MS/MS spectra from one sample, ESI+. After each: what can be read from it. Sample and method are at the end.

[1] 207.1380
{81.0699, 0.05} (C6H9+)
{85.0285, 1.00} (C4H5O2+)
{105.0700, 0.05} (C8H9+)
{107.0855, 0.07} (C8H11+)
{109.0648, 0.05} (C7H9O+ loss of C6H10O)
{109.1012, 0.04} (C8H13+ loss of C5H6O2)
{119.0853, 0.06} (C9H11+ loss of C4H8O2)
{121.1010, 0.03}
{123.0803, 0.06} (C8H11O+ loss of C5H8O)
{123.1167, 0.45} (C9H15+ loss of C4H4O2)
{131.0856, 0.05} (C10H11+ loss of C3H8O2)
{133.1011, 0.05} (C10H13+ loss of C3H6O2)
{137.0956, 0.03}
{145.1007, 0.03}
{147.0802, 0.06} (C10H11O+ loss of C3H8O)
{147.1166, 0.11} (C11H15+ loss of C2H4O2)
{148.0756, 0.06}
{149.0960, 0.12} (C10H13O+ loss of C3H6O)
{151.0753, 0.08} (C9H11O2+ loss of C4H8)
{161.0961, 0.07} (C11H13O+ loss of C2H6O)
{161.1325, 0.05} (C12H17+ loss of CH2O2)
{165.1266, 0.05} (C11H17O+ loss of C2H2O)
{166.0858, 0.12}
{166.1219, 0.03}
{171.1164, 0.03}
{189.0900, 0.06}
{189.1268, 0.11} (C13H17O+ loss of H2O)
{207.1373, 0.60} (precursor)
Result: Ion formula C13H19O2+; adduct and structure open. RT 311 s.

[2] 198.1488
{81.0699, 0.01}
{86.9733, 0.01}
{91.0542, 0.15} (C7H7+)
{95.0855, 0.01} (C7H11+)
{97.9914, 0.02}
{98.0961, 0.01}
{106.0652, 0.01}
{107.0853, 0.01}
{112.1118, 0.01} (C7H14N+ loss of C4H6O2)
{115.9640, 0.02}
{116.0017, 0.01}
{124.0757, 0.01} (C7H10NO+ loss of C4H10O)
{126.9552, 0.02}
{133.9502, 0.01}
{134.1046, 0.01}
{138.0907, 0.01}
{138.1000, 0.01}
{139.0749, 0.01}
{139.1113, 0.01}
{144.9655, 0.01}
{151.9601, 0.01}
{152.1432, 0.01}
{157.0511, 0.01}
{180.1101, 0.03}
{180.1381, 0.24} (C11H18NO+ loss of H2O)
{181.1006, 0.01}
{181.1221, 0.01}
{198.1486, 1.00} (precursor)
Result: Ion formula C11H20NO2+; adduct and structure open. RT 310 s.

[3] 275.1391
{91.0542, 0.03} (C7H7+)
{93.0698, 0.07} (C7H9+)
{95.0494, 0.02}
{108.0807, 0.18} (C7H10N+)
{119.0855, 0.01}
{136.0756, 0.59} (C8H10NO+)
{138.0545, 0.02}
{138.0912, 0.02}
{140.0704, 0.03} (C7H10NO2+)
{150.0915, 0.01}
{152.0705, 0.31} (C8H10NO2+)
{175.0756, 0.02}
{215.1839, 0.02}
{229.1198, 0.03}
{230.1178, 0.03} (C14H16NO2+ loss of CH3NO)
{242.1043, 0.02}
{247.1442, 0.08} (C14H19N2O2+ loss of CO)
{257.1280, 0.06} (C15H17N2O2+ loss of H2O)
{257.1558, 0.01}
{258.1124, 0.11} (C15H16NO3+ loss of NH3)
{275.1392, 1.00} (precursor)
Result: C15H19N2O3+; most likely C15H18N2O3 as [M+H]+. No structure assigned. RT 313 s.

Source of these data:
Source given for the study: environmental samples
Mass spectrometer: Q Exactive
Preparation in this study: PPL solid-phase extraction of seawater DOM acidified to different pH; non-targeted LC-MS/MS on Q Exactive.
Material: seawater dissolved organic matter
Treatment: sample pH 4 before extraction
Setting: coastal pier, seawater
Extract: PPL solid-phase extraction at pH 4
Dataset: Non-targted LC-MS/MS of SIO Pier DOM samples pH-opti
